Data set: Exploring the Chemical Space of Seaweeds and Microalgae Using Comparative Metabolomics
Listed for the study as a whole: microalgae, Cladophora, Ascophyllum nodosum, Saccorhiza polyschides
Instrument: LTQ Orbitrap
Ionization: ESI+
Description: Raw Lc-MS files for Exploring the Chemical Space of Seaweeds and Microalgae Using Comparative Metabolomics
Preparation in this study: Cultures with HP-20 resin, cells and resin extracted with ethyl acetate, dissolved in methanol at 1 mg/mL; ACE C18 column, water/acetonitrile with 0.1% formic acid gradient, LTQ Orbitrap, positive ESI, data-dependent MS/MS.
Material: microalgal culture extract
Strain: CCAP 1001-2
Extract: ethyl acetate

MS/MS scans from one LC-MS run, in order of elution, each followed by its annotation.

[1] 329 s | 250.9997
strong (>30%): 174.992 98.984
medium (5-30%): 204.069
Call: Composition C6H14Cl2O4P+; not identified further. May be an in-source fragment.

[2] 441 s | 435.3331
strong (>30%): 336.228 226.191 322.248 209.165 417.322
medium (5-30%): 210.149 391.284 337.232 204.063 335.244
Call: Best ion formula, uncertain: C24H43N4O3+. This ion alone may not settle the call.
Annotated peaks: 417.322 C24H41N4O2+ (loss of H2O); 336.228 C18H30N3O3+ (loss of C6H13N); 335.244 C18H31N4O2+; 322.248 C18H32N3O2+; 226.191 C12H24N3O+; 210.149 C12H20NO2+; 209.165 C12H21N2O+

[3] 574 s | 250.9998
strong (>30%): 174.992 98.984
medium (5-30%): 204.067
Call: Composition C6H14Cl2O4P+; not identified further. May be an in-source fragment.

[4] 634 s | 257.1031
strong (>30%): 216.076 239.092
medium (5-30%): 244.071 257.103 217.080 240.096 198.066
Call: Composition C13H13N4O2+; not identified further.
Annotated peaks: 257.103 C13H13N4O2+ (precursor); 239.092 C13H11N4O+ (loss of H2O); 216.076 C11H10N3O2+ (loss of C2H3N); 198.066 C11H8N3O+ (loss of C2H5NO)

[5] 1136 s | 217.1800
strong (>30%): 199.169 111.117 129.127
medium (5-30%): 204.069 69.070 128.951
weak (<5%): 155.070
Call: Likely formula C12H24O3 ([M+H]+, ion C12H25O3+).
Possible structures for C12H24O3 [M+H]+ (probability): CC(C)C(=O)OCC(C)(C)C(O)C(C)C, p=0.10; 3-hydroxy-2,4,4-trimethylpentyl 2-methylpropanoate, CC(C)C(=O)OCC(C)C(O)C(C)(C)C, p=0.03; something else, p=0.87
Annotated peaks: 199.169 C12H23O2+ (loss of H2O); 129.127 C8H17O+ (loss of C4H8O2); 111.117 C8H15+; 69.070 C5H9+

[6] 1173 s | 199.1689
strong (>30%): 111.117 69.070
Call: Composition C12H23O2+; not identified further.
Annotated peaks: 111.117 C8H15+ (loss of C4H8O2); 69.070 C5H9+

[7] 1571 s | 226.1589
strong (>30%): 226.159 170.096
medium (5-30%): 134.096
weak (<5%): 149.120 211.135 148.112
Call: Composition C16H20N+; not identified further.
Annotated peaks: 226.159 C16H20N+ (precursor); 170.096 C12H12N+ (loss of C4H8); 148.112 C10H14N+ (loss of C6H6); 134.096 C9H12N+ (loss of C7H8)

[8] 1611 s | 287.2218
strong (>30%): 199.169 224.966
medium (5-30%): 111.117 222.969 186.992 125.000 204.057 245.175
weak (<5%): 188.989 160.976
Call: Likely formula C16H30O4 ([M+H]+, ion C16H31O4+).
Possible structures for C16H30O4 [M+H]+ (probability): 2,2,4-Trimethyl-1,3-pentadienol diisobutyrate, CC(C)C(=O)OCC(C)(C)C(OC(=O)C(C)C)C(C)C, p=0.19; CCCOC(=O)C(C)(C)CCC(C)(C)C(=O)OCCC (in silico), p=0.04; dipropyl 2-(2-methylpropyl)-2-propan-2-ylpropanedioate, CCCOC(=O)C(CC(C)C)(C(=O)OCCC)C(C)C, p=0.03; something else, p=0.74
Annotated peaks: 245.175 C13H25O4+ (loss of C3H6); 199.169 C12H23O2+ (loss of C4H8O2); 111.117 C8H15+

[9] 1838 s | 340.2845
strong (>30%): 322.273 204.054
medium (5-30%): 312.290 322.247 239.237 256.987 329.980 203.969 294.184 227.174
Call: Composition C20H38NO3+; not identified further.
Annotated peaks: 322.273 C20H36NO2+ (loss of H2O); 312.290 C19H38NO2+ (loss of CO); 239.237 C16H31O+

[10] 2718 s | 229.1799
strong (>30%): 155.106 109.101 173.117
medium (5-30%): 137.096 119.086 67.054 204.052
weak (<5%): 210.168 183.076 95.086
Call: Likely formula C13H24O3 ([M+H]+, ion C13H25O3+).
Annotated peaks: 173.117 C9H17O3+ (loss of C4H8); 155.106 C9H15O2+ (loss of C4H10O); 119.086 C9H11+; 109.101 C8H13+; 95.086 C7H11+; 67.054 C5H7+
